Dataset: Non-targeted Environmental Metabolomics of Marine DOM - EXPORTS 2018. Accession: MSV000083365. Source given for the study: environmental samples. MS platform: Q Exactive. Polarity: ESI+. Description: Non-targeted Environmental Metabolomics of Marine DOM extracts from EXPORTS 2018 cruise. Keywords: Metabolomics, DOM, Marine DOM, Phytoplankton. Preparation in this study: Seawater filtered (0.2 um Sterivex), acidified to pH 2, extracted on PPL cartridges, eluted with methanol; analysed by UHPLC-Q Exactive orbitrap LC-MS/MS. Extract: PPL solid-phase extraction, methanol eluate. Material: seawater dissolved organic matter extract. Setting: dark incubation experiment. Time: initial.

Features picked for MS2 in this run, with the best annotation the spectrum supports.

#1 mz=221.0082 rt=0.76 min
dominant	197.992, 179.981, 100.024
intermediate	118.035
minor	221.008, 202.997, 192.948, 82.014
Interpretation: No annotation.

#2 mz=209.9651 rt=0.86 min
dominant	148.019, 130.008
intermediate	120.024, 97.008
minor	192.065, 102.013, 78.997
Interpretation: No confident match or formula.

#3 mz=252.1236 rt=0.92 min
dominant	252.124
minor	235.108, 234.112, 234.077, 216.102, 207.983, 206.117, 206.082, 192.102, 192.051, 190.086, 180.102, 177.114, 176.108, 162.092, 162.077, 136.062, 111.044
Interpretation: Composition C13H18NO4+; not identified further. Estimated probability 0.90.
Peaks: 252.124 = C13H18NO4+ precursor; 216.102 = C13H14NO2+ loss of 2 H2O; 206.117 = C12H16NO2+ loss of CH2O2; 206.082 = C11H12NO3+ loss of C2H6O; 192.102 = C11H14NO2+ loss of C2H4O2; 190.086 = C11H12NO2+ loss of C2H6O2; 180.102 = C10H14NO2+ loss of C3H4O2; 177.114 = C11H15NO+•; 176.108 = C11H14NO+ loss of C2H4O3; 162.092 = C10H12NO+ loss of C3H6O3; 111.044 = C6H7O2+

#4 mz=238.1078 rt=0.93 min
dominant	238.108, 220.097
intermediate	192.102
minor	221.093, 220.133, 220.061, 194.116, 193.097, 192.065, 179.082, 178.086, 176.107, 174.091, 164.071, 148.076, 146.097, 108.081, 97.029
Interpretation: Composition C12H16NO4+; not identified further. Estimated probability 1.00.
Peaks: 238.108 = C12H16NO4+ precursor; 220.097 = C12H14NO3+ loss of H2O; 192.102 = C11H14NO2+ loss of CH2O2; 192.065 = C10H10NO3+ loss of C2H6O; 178.086 = C10H12NO2+ loss of C2H4O2; 176.107 = C11H14NO+ loss of CH2O3; 174.091 = C11H12NO+ loss of CH2O2 + H2O; 164.071 = C9H10NO2+ loss of C3H6O2; 148.076 = C9H10NO+ loss of C3H6O3

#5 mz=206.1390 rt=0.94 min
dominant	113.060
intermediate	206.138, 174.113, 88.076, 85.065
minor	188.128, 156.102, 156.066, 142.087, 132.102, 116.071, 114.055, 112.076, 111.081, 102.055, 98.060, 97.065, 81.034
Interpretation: Ion C9H20NO4+, likely [M+H]+ of C9H19NO4; structure open. Estimated probability 0.71.
Peaks: 206.138 = C9H20NO4+ precursor; 174.113 = C8H16NO3+ loss of CH4O; 156.102 = C8H14NO2+ loss of CH6O2; 142.087 = C7H12NO2+ loss of C2H8O2; 132.102 = C6H14NO2+ loss of C3H6O2; 113.060 = C6H9O2+ loss of C3H11NO2; 112.076 = C6H10NO+ loss of C3H10O3; 111.081 = C7H11O+ loss of C2H9NO3; 102.055 = C4H8NO2+; 98.060 = C5H8NO+; 88.076 = C4H10NO+; 85.065 = C5H9O+; 81.034 = C5H5O+

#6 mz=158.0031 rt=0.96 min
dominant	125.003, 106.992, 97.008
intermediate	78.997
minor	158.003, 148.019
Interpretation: Unknown.

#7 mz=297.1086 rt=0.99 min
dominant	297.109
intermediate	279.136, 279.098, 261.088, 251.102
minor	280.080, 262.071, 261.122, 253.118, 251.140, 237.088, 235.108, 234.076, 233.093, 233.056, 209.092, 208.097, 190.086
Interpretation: Composition C13H17N2O6+; not identified further. Estimated probability 1.00.
Peaks: 297.109 = C13H17N2O6+ precursor; 279.098 = C13H15N2O5+ loss of H2O; 262.071 = C13H12NO5+ loss of H2O + NH3; 253.118 = C12H17N2O4+ loss of CO2; 251.102 = C12H15N2O4+ loss of CH2O2; 237.088 = C11H13N2O4+ loss of C2H4O2; 235.108 = C12H15N2O3+ loss of CH2O3; 234.076 = C12H12NO4+ loss of CH5NO2; 233.093 = C12H13N2O3+ loss of CH2O2 + H2O; 233.056 = C11H9N2O4+ loss of C2H8O2; 209.092 = C10H13N2O3+ loss of C3H4O3; 208.097 = C11H14NO3+ loss of C2H3NO3; 190.086 = C11H12NO2+

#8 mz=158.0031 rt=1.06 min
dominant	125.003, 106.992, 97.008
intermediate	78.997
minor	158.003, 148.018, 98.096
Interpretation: Unknown.

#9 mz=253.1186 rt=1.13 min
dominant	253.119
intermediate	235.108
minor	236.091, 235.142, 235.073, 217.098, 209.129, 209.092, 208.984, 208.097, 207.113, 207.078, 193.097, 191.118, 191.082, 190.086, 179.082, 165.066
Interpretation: Composition C12H17N2O4+; not identified further. Estimated probability 0.99.
Peaks: 253.119 = C12H17N2O4+ precursor; 235.108 = C12H15N2O3+ loss of H2O; 217.098 = C12H13N2O2+ loss of 2 H2O; 209.129 = C11H17N2O2+ loss of CO2; 209.092 = C10H13N2O3+ loss of C2H4O; 208.097 = C11H14NO3+ loss of CH3NO; 207.113 = C11H15N2O2+ loss of CH2O2; 193.097 = C10H13N2O2+ loss of C2H4O2; 191.118 = C11H15N2O+ loss of CH2O3; 191.082 = C10H11N2O2+ loss of C2H6O2; 190.086 = C11H12NO2+ loss of CH5NO2; 179.082 = C9H11N2O2+ loss of C3H6O2; 165.066 = C8H9N2O2+ loss of C4H8O2

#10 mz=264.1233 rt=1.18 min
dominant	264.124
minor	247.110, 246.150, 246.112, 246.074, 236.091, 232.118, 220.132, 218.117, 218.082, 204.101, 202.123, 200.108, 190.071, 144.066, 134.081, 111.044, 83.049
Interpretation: Composition C14H18NO4+; not identified further. Estimated probability 1.00.
Peaks: 264.124 = C14H18NO4+ precursor; 218.117 = C13H16NO2+ loss of CH2O2; 218.082 = C12H12NO3+ loss of C2H6O; 204.101 = C12H14NO2+ loss of C2H4O2; 202.123 = C13H16NO+ loss of CH2O3; 200.108 = C13H14NO+ loss of CH2O2 + H2O; 144.066 = C6H10NO3+; 134.081 = C5H12NO3+; 111.044 = C6H7O2+; 83.049 = C5H7O+

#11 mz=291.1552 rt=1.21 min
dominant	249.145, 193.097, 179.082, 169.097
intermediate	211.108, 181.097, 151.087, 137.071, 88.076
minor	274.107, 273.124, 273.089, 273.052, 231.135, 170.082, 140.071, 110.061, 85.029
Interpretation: Ion C12H23N2O6+, likely [M+H]+ of C12H22N2O6; structure open. Estimated probability 0.96.
Peaks: 249.145 = C10H21N2O5+ loss of C2H2O; 231.135 = C10H19N2O4+ loss of C2H4O2; 211.108 = C10H15N2O3+ loss of C2H8O3; 193.097 = C10H13N2O2+ loss of C2H10O4; 181.097 = C9H13N2O2+; 179.082 = C9H11N2O2+; 169.097 = C8H13N2O2+; 151.087 = C8H11N2O+; 137.071 = C7H9N2O+; 110.061 = C6H8NO+; 88.076 = C4H10NO+

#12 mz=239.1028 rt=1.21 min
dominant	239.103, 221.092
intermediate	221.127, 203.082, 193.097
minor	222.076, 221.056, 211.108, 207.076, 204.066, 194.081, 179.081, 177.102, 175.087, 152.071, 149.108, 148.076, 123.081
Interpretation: Composition C11H15N2O4+; not identified further. Estimated probability 1.00.
Peaks: 239.103 = C11H15N2O4+ precursor; 222.076 = C11H12NO4+ loss of NH3; 221.092 = C11H13N2O3+ loss of H2O; 211.108 = C10H15N2O3+ loss of CO; 207.076 = C10H11N2O3+ loss of CH4O; 204.066 = C11H10NO3+ loss of H2O + NH3; 203.082 = C11H11N2O2+ loss of 2 H2O; 194.081 = C10H12NO3+ loss of CH3NO; 193.097 = C10H13N2O2+ loss of CH2O2; 179.081 = C9H11N2O2+ loss of C2H4O2; 177.102 = C10H13N2O+ loss of CH2O3; 175.087 = C10H11N2O+ loss of CH2O2 + H2O; 152.071 = C8H10NO2+ loss of C3H5NO2; 149.108 = C9H13N2+ loss of C2H2O4; 148.076 = C9H10NO+ loss of C2H5NO3

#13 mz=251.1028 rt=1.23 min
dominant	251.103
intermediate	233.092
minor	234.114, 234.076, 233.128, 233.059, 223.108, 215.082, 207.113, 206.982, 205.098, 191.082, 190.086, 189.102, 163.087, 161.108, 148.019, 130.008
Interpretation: Composition C12H15N2O4+; not identified further. Estimated probability 1.00.
Peaks: 251.103 = C12H15N2O4+ precursor; 234.076 = C12H12NO4+ loss of NH3; 233.092 = C12H13N2O3+ loss of H2O; 223.108 = C11H15N2O3+ loss of CO; 215.082 = C12H11N2O2+ loss of 2 H2O; 207.113 = C11H15N2O2+ loss of CO2; 205.098 = C11H13N2O2+ loss of CH2O2; 191.082 = C10H11N2O2+ loss of C2H4O2; 190.086 = C11H12NO2+ loss of CH3NO2; 189.102 = C11H13N2O+ loss of CH2O3; 163.087 = C9H11N2O+ loss of C3H4O3; 161.108 = C10H13N2+ loss of C2H2O4

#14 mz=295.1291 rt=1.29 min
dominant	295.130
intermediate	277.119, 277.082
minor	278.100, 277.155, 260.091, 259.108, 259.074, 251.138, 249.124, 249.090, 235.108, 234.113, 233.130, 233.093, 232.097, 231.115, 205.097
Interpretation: Composition C14H19N2O5+; not identified further. Estimated probability 1.00.
Peaks: 295.130 = C14H19N2O5+ precursor; 277.119 = C14H17N2O4+ loss of H2O; 259.108 = C14H15N2O3+ loss of 2 H2O; 251.138 = C13H19N2O3+ loss of CO2; 249.124 = C13H17N2O3+ loss of CH2O2; 235.108 = C12H15N2O3+ loss of C2H4O2; 234.113 = C13H16NO3+ loss of CH3NO2; 233.130 = C13H17N2O2+ loss of CH2O3; 233.093 = C12H13N2O3+ loss of C2H6O2; 232.097 = C13H14NO3+ loss of CH5NO2; 205.097 = C11H13N2O2+ loss of C3H6O3

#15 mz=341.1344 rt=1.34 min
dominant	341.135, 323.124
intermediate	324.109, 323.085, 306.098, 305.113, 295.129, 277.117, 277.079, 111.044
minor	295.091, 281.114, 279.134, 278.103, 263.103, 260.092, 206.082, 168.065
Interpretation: Composition C15H21N2O7+; not identified further. Estimated probability 0.99.
Peaks: 341.135 = C15H21N2O7+ precursor; 324.109 = C15H18NO7+ loss of NH3; 323.124 = C15H19N2O6+ loss of H2O; 306.098 = C15H16NO6+ loss of H2O + NH3; 305.113 = C15H17N2O5+ loss of 2 H2O; 295.129 = C14H19N2O5+ loss of CH2O2; 281.114 = C13H17N2O5+ loss of C2H4O2; 279.134 = C14H19N2O4+ loss of CH2O3; 278.103 = C14H16NO5+ loss of CH5NO2; 263.103 = C13H15N2O4+ loss of C2H6O3; 260.092 = C14H14NO4+ loss of CH7NO3; 206.082 = C11H12NO3+; 168.065 = C8H10NO3+; 111.044 = C6H7O2+

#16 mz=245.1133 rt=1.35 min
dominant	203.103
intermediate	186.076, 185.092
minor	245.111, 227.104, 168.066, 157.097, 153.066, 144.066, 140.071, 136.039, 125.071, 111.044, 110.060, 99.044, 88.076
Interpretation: Composition C10H17N2O5+; not identified further. Estimated probability 1.00.
Peaks: 245.111 = C10H17N2O5+ precursor; 227.104 = C10H15N2O4+ loss of H2O; 203.103 = C8H15N2O4+ loss of C2H2O; 186.076 = C8H12NO4+ loss of C2H5NO; 185.092 = C8H13N2O3+ loss of C2H4O2; 153.066 = C7H9N2O2+ loss of C3H8O3; 144.066 = C6H10NO3+; 140.071 = C7H10NO2+; 136.039 = C7H6NO2+; 99.044 = C5H7O2+; 88.076 = C4H10NO+

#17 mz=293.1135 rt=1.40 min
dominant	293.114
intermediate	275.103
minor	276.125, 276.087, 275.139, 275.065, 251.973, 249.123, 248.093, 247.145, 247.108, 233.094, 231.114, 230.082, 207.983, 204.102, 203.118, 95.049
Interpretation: Composition C14H17N2O5+; not identified further. Estimated probability 1.00.
Peaks: 293.114 = C14H17N2O5+ precursor; 276.087 = C14H14NO5+ loss of NH3; 275.103 = C14H15N2O4+ loss of H2O; 249.123 = C13H17N2O3+ loss of CO2; 248.093 = C13H14NO4+ loss of CH3NO; 247.108 = C13H15N2O3+ loss of CH2O2; 231.114 = C13H15N2O2+ loss of CH2O3; 230.082 = C13H12NO3+ loss of CH5NO2; 204.102 = C12H14NO2+ loss of C2H3NO3; 203.118 = C12H15N2O+ loss of C2H2O4; 95.049 = C6H7O+

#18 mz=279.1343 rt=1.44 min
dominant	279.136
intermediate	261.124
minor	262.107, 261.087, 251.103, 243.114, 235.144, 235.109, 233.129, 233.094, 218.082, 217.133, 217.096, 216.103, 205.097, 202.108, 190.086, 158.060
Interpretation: Composition C14H19N2O4+; not identified further. Estimated probability 0.91.
Peaks: 279.136 = C14H19N2O4+ precursor; 262.107 = C14H16NO4+ loss of NH3; 261.124 = C14H17N2O3+ loss of H2O; 251.103 = C12H15N2O4+ loss of C2H4; 235.144 = C13H19N2O2+ loss of CO2; 235.109 = C12H15N2O3+ loss of C2H4O; 233.129 = C13H17N2O2+ loss of CH2O2; 218.082 = C12H12NO3+ loss of C2H7NO; 217.133 = C13H17N2O+ loss of CH2O3; 205.097 = C11H13N2O2+ loss of C3H6O2; 202.108 = C9H16NO4+ loss of C5H3N; 190.086 = C11H12NO2+ loss of C3H7NO2; 158.060 = C10H8NO+

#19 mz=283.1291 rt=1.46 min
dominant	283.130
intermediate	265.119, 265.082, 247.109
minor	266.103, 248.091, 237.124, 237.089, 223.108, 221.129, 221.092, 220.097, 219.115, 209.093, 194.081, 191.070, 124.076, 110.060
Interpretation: Composition C13H19N2O5+; not identified further. Estimated probability 1.00.
Peaks: 283.130 = C13H19N2O5+ precursor; 266.103 = C13H16NO5+ loss of NH3; 265.119 = C13H17N2O4+ loss of H2O; 248.091 = C13H14NO4+ loss of H2O + NH3; 237.124 = C12H17N2O3+ loss of CH2O2; 223.108 = C11H15N2O3+ loss of C2H4O2; 221.129 = C12H17N2O2+ loss of CH2O3; 221.092 = C11H13N2O3+ loss of C2H6O2; 220.097 = C12H14NO3+ loss of CH5NO2; 209.093 = C10H13N2O3+ loss of C3H6O2; 194.081 = C10H12NO3+ loss of C3H7NO2; 191.070 = C11H11O3+ loss of C2H8N2O2; 124.076 = C7H10NO+; 110.060 = C6H8NO+

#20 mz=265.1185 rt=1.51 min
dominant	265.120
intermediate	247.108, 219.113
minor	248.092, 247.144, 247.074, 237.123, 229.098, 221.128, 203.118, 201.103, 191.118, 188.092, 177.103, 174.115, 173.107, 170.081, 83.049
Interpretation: Composition C13H17N2O4+; not identified further. Estimated probability 1.00.
Peaks: 265.120 = C13H17N2O4+ precursor; 248.092 = C13H14NO4+ loss of NH3; 247.108 = C13H15N2O3+ loss of H2O; 237.123 = C12H17N2O3+ loss of CO; 229.098 = C13H13N2O2+ loss of 2 H2O; 221.128 = C12H17N2O2+ loss of CO2; 219.113 = C12H15N2O2+ loss of CH2O2; 203.118 = C12H15N2O+ loss of CH2O3; 201.103 = C12H13N2O+ loss of CH2O2 + H2O; 191.118 = C11H15N2O+ loss of C2H2O3; 188.092 = C8H14NO4+ loss of C5H3N; 177.103 = C10H13N2O+ loss of C3H4O3; 173.107 = C11H13N2+ loss of C2H4O4; 170.081 = C8H12NO3+ loss of C5H5NO; 83.049 = C5H7O+

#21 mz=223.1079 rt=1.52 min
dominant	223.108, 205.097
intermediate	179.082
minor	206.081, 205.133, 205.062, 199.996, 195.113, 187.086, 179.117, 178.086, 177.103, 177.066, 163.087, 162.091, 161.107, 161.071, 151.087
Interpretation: Composition C11H15N2O3+; not identified further. Estimated probability 1.00.
Peaks: 223.108 = C11H15N2O3+ precursor; 206.081 = C11H12NO3+ loss of NH3; 205.097 = C11H13N2O2+ loss of H2O; 195.113 = C10H15N2O2+ loss of CO; 187.086 = C11H11N2O+ loss of 2 H2O; 179.117 = C10H15N2O+ loss of CO2; 179.082 = C9H11N2O2+ loss of C2H4O; 178.086 = C10H12NO2+ loss of CH3NO; 177.103 = C10H13N2O+ loss of CH2O2; 177.066 = C9H9N2O2+ loss of C2H6O; 163.087 = C9H11N2O+ loss of C2H4O2; 162.091 = C10H12NO+ loss of CH3NO2; 161.107 = C10H13N2+ loss of CH2O3; 161.071 = C9H9N2O+ loss of C2H6O2; 151.087 = C8H11N2O+ loss of C3H4O2

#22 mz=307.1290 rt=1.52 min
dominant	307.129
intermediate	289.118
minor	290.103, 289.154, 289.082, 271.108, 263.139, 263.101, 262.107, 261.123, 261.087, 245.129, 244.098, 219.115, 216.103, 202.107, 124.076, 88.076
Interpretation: Composition C15H19N2O5+; not identified further. Estimated probability 0.99.
Peaks: 307.129 = C15H19N2O5+ precursor; 290.103 = C15H16NO5+ loss of NH3; 289.118 = C15H17N2O4+ loss of H2O; 271.108 = C15H15N2O3+ loss of 2 H2O; 263.139 = C14H19N2O3+ loss of CO2; 262.107 = C14H16NO4+ loss of CH3NO; 261.123 = C14H17N2O3+ loss of CH2O2; 261.087 = C13H13N2O4+ loss of C2H6O; 245.129 = C14H17N2O2+ loss of CH2O3; 244.098 = C14H14NO3+ loss of CH5NO2; 216.103 = C13H14NO2+ loss of C2H5NO3; 202.107 = C9H16NO4+; 124.076 = C7H10NO+; 88.076 = C4H10NO+

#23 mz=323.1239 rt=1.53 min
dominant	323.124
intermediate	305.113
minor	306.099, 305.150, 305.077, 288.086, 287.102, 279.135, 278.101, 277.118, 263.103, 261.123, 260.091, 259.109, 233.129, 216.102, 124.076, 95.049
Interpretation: Composition C15H19N2O6+; not identified further. Estimated probability 0.99.
Peaks: 323.124 = C15H19N2O6+ precursor; 305.113 = C15H17N2O5+ loss of H2O; 288.086 = C15H14NO5+ loss of H2O + NH3; 287.102 = C15H15N2O4+ loss of 2 H2O; 277.118 = C14H17N2O4+ loss of CH2O2; 263.103 = C13H15N2O4+ loss of C2H4O2; 261.123 = C14H17N2O3+ loss of CH2O3; 260.091 = C14H14NO4+ loss of CH5NO2; 259.109 = C14H15N2O3+ loss of CH2O2 + H2O; 233.129 = C13H17N2O2+ loss of C2H2O4; 216.102 = C13H14NO2+; 124.076 = C7H10NO+; 95.049 = C6H7O+

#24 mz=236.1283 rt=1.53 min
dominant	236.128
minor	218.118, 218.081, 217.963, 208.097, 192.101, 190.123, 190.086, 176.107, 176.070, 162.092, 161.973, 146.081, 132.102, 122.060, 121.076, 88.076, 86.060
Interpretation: Composition C13H18NO3+; not identified further. Estimated probability 0.99.
Peaks: 236.128 = C13H18NO3+ precursor; 218.118 = C13H16NO2+ loss of H2O; 208.097 = C11H14NO3+ loss of C2H4; 192.101 = C11H14NO2+ loss of C2H4O; 190.123 = C12H16NO+ loss of CH2O2; 190.086 = C11H12NO2+ loss of C2H6O; 176.107 = C11H14NO+ loss of C2H4O2; 176.070 = C10H10NO2+ loss of C3H8O; 162.092 = C10H12NO+ loss of C3H6O2; 146.081 = C6H12NO3+ loss of C7H6; 132.102 = C6H14NO2+; 122.060 = C7H8NO+; 88.076 = C4H10NO+; 86.060 = C4H8NO+

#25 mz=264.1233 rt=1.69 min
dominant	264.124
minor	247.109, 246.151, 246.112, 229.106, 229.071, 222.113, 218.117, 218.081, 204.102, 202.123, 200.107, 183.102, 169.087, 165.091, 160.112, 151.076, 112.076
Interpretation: Composition C14H18NO4+; not identified further. Estimated probability 0.99.
Peaks: 264.124 = C14H18NO4+ precursor; 246.112 = C14H16NO3+ loss of H2O; 222.113 = C12H16NO3+ loss of C2H2O; 218.117 = C13H16NO2+ loss of CH2O2; 218.081 = C12H12NO3+ loss of C2H6O; 204.102 = C12H14NO2+ loss of C2H4O2; 202.123 = C13H16NO+ loss of CH2O3; 200.107 = C13H14NO+ loss of CH2O2 + H2O; 183.102 = C10H15O3+ loss of C4H3NO; 169.087 = C9H13O3+ loss of C5H5NO; 165.091 = C10H13O2+ loss of C4H5NO2; 160.112 = C11H14N+; 151.076 = C9H11O2+; 112.076 = C6H10NO+

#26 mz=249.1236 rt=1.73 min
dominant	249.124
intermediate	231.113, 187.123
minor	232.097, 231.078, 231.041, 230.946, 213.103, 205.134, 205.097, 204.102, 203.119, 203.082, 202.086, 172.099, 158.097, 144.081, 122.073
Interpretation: Composition C13H17N2O3+; not identified further. Estimated probability 1.00.
Peaks: 249.124 = C13H17N2O3+ precursor; 232.097 = C13H14NO3+ loss of NH3; 231.113 = C13H15N2O2+ loss of H2O; 213.103 = C13H13N2O+ loss of 2 H2O; 205.134 = C12H17N2O+ loss of CO2; 205.097 = C11H13N2O2+ loss of C2H4O; 204.102 = C12H14NO2+ loss of CH3NO; 203.082 = C11H11N2O2+ loss of C2H6O; 202.086 = C12H12NO2+ loss of CH5NO; 187.123 = C12H15N2+ loss of CH2O3; 172.099 = C11H12N2+•; 158.097 = C11H12N+ loss of C2H5NO3; 144.081 = C10H10N+

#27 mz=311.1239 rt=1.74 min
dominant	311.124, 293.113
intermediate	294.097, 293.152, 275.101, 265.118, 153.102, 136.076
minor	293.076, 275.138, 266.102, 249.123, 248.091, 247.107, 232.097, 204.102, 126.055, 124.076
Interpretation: Ion C14H19N2O6+, likely [M+H]+ of C14H18N2O6; structure open. Estimated probability 0.73.
Peaks: 311.124 = C14H19N2O6+ precursor; 294.097 = C14H16NO6+ loss of NH3; 293.113 = C14H17N2O5+ loss of H2O; 266.102 = C13H16NO5+ loss of CH3NO; 265.118 = C13H17N2O4+ loss of CH2O2; 249.123 = C13H17N2O3+ loss of CH2O3; 232.097 = C13H14NO3+ loss of CH5NO3; 204.102 = C12H14NO2+; 153.102 = C8H13N2O+; 136.076 = C8H10NO+; 126.055 = C6H8NO2+; 124.076 = C7H10NO+

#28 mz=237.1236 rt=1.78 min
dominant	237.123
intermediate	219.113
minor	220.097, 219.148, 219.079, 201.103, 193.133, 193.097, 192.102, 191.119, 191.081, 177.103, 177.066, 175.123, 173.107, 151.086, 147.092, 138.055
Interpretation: Composition C12H17N2O3+; not identified further. Estimated probability 0.99.
Peaks: 237.123 = C12H17N2O3+ precursor; 220.097 = C12H14NO3+ loss of NH3; 219.113 = C12H15N2O2+ loss of H2O; 201.103 = C12H13N2O+ loss of 2 H2O; 193.133 = C11H17N2O+ loss of CO2; 193.097 = C10H13N2O2+ loss of C2H4O; 192.102 = C11H14NO2+ loss of CH3NO; 191.119 = C11H15N2O+ loss of CH2O2; 191.081 = C10H11N2O2+ loss of C2H6O; 177.103 = C10H13N2O+ loss of C2H4O2; 177.066 = C9H9N2O2+ loss of C3H8O; 175.123 = C11H15N2+ loss of CH2O3; 173.107 = C11H13N2+ loss of CH2O2 + H2O; 151.086 = C8H11N2O+ loss of C4H6O2; 147.092 = C9H11N2+ loss of C3H6O3; 138.055 = C7H8NO2+ loss of C5H9NO

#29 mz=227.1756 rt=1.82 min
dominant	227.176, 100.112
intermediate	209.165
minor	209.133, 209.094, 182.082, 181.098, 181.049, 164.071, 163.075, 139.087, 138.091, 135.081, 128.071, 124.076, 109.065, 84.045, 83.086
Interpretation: Composition C12H23N2O2+; not identified further. Estimated probability 1.00.
Peaks: 227.176 = C12H23N2O2+ precursor; 209.165 = C12H21N2O+ loss of H2O; 100.112 = C6H14N+; 83.086 = C6H11+
